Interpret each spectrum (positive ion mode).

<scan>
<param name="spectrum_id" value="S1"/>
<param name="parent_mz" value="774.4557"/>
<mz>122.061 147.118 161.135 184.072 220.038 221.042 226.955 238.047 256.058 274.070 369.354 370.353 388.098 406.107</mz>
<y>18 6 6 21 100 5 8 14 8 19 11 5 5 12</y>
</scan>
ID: Not annotated. tR 6.5 min.

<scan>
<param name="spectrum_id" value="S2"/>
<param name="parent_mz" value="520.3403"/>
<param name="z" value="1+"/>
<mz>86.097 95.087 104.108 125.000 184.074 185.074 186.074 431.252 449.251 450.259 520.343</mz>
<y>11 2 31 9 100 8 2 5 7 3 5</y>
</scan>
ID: lysophosphatidylcholine; LPC 18:2; C26H50NO7P; [M+H]+. tR 6.0 min.
Peak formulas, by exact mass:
  520.343 = precursor
  184.074 = C5H15NO4P+
  125.000 = C2H6O4P+
  104.108 = C5H14NO+
  86.097 = C5H12N+

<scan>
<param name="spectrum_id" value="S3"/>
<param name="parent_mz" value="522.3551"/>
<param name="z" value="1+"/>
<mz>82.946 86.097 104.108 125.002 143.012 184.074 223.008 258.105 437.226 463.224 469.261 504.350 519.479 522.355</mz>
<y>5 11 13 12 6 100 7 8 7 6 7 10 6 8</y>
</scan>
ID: LPC 18:1, C26H52NO7P, [M+H]+; lysophosphatidylcholine by its class-specific fragments. tR 6.3 min.
Peak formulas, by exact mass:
  522.355 = precursor
  504.350 = C26H51NO6P+ (H2O lost)
  184.074 = C5H15NO4P+
  143.012 = C2H8O5P+
  125.002 = C2H6O4P+
  104.108 = C5H14NO+
  86.097 = C5H12N+

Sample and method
Source: Prevotella oralis
MS platform: maXis
Study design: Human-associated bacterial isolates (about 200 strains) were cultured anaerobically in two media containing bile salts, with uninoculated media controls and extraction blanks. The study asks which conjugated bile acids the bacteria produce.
Sample: extract: methanol; medium: fecal culture medium with bile salts; time: 72 h anaerobic incubation; material: bacterial culture; method: polar C18 reverse phase, positive ESI, maXis Q-ToF; strain: Prevotella oralis HGA0225
Dataset: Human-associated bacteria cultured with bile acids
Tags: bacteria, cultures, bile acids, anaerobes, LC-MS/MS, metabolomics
